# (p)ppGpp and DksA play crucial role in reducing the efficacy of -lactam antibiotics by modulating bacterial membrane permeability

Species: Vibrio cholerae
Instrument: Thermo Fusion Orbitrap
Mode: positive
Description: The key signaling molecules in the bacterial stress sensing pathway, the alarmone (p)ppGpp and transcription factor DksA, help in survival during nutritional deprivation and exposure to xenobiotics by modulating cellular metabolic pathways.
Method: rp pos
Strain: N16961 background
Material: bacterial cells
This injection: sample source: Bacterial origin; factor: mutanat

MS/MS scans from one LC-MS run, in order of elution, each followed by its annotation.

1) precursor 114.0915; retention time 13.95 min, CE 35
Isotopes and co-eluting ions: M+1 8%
ion at 114.0919, 1.00 C6H12NO+ (precursor)
ion at 69.0703, 0.16 C5H9+ loss of CH3NO
ion at 79.0546, 0.16 C6H7+ loss of H2O + NH3
ion at 96.0814, 0.09 C6H10N+ loss of H2O
ion at 55.0545, 0.07 C4H7+ loss of C2H5NO
ion at 97.0651, 0.02 C6H9O+ loss of NH3
ion at 67.0546, 0.02 C5H7+ loss of CH5NO
ion at 55.0181, 0.02 C3H3O+ loss of C3H9N
ion at 95.0495, 0.02
ion at 86.8627, 0.02
ion at 77.0623, 0.02
What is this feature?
The ion is C6H12NO+. Confidence 1.00.

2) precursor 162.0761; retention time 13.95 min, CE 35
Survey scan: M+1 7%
ion at 73.0289, 1.00 C3H5O2+ loss of C3H7NO2
ion at 116.0712, 0.26 C5H10NO2+ loss of CH2O2
ion at 70.0656, 0.10 C4H8N+ loss of C2H4O4
ion at 162.0766, 0.04 C6H12NO4+ (precursor)
ion at 84.9602, 0.03
ion at 144.0663, 0.02
Identity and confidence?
The ion is C6H12NO4+. Confidence 0.99.

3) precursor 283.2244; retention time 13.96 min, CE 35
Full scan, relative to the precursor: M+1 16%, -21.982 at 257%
ion at 283.2256, 1.00 C15H32NaO3+ (precursor)
ion at 69.0702, 0.10 C5H9+
ion at 57.0702, 0.09 C4H9+
ion at 95.0859, 0.08 C7H11+
ion at 178.9042, 0.08
ion at 129.1479, 0.07
ion at 85.1014, 0.07 C6H13+
ion at 161.8448, 0.06
Best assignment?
C15H32NaO3+; most likely C15H32O3 as [M+Na]+. No structure assigned. Class: Organooxygen compounds. This ion alone may not settle the call. Confidence 0.90.

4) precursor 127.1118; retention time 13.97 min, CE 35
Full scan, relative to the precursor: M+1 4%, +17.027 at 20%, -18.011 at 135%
ion at 109.1017, 1.00 C8H13+ loss of H2O
ion at 67.0545, 0.48 C5H7+ loss of C3H8O
ion at 81.0702, 0.44 C6H9+ loss of C2H6O
ion at 69.0702, 0.35 C5H9+ loss of C3H6O
ion at 71.0495, 0.35 C4H7O+ loss of C4H8
ion at 55.0545, 0.19 C4H7+ loss of C4H8O
ion at 113.0192, 0.14
ion at 79.0546, 0.13 C6H7+ loss of C2H8O
ion at 71.0518, 0.13
ion at 81.9860, 0.12
ion at 85.0652, 0.12 C5H9O+ loss of C3H6
What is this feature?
C8H15O+; most likely C8H14O as [M+H]+. No structure assigned. Confidence 0.91.

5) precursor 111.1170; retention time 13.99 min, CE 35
ion at 69.0701, 1.00 C5H9+ loss of C3H6
ion at 55.0545, 0.60 C4H7+ loss of C4H8
ion at 55.0181, 0.45
ion at 91.0544, 0.41
ion at 59.0510, 0.39
ion at 74.1017, 0.33
Identity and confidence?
The ion is C8H15+. Confidence 1.00.

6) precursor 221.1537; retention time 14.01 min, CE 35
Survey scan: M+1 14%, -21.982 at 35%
ion at 57.0703, 1.00 C4H9+
ion at 109.1017, 0.73 C8H13+
ion at 193.1594, 0.66 C13H21O+ loss of CO
ion at 111.0810, 0.63 C7H11O+
ion at 137.0966, 0.57 C9H13O+ loss of C5H8O
ion at 165.0917, 0.42 C10H13O2+ loss of C4H8
ion at 121.0654, 0.41 C8H9O+
ion at 67.0546, 0.38 C5H7+
ion at 81.0703, 0.38 C6H9+
ion at 175.1489, 0.38 C13H19+ loss of CH2O2
ion at 107.0861, 0.38 C8H11+
ion at 83.0860, 0.37 C6H11+
ion at 133.1018, 0.36 C10H13+ loss of C4H8O2
ion at 153.0916, 0.34 C9H13O2+ loss of C5H8
Which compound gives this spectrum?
The ion is C14H21O2+. Confidence 1.00.

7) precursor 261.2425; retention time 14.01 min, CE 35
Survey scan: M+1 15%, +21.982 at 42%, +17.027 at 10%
ion at 59.0495, 1.00 C3H7O+
ion at 57.0703, 0.38 C4H9+
ion at 103.0759, 0.35 C5H11O2+
ion at 71.0860, 0.32 C5H11+
ion at 85.1016, 0.23 C6H13+
ion at 121.0865, 0.03
ion at 182.8834, 0.02
ion at 53.0062, 0.02
ion at 165.8402, 0.02
Annotation?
C15H33O3+; most likely C15H32O3 as [M+H]+. No structure assigned. Class: Organooxygen compounds. Confidence 0.97.
Candidates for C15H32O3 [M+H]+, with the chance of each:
- 1-[2-(2-methoxyethoxy)ethoxy]decane, CCCCCCCCCCOCCOCCOC: 0.45
- something else: 0.55

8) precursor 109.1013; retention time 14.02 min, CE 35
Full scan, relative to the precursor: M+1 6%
ion at 67.0545, 1.00 C5H7+ loss of C3H6
ion at 109.1016, 0.40 C8H13+ (precursor)
ion at 79.0546, 0.37 C6H7+ loss of C2H6
ion at 52.0508, 0.35
Identity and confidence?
The ion is C8H13+. Confidence 0.94.
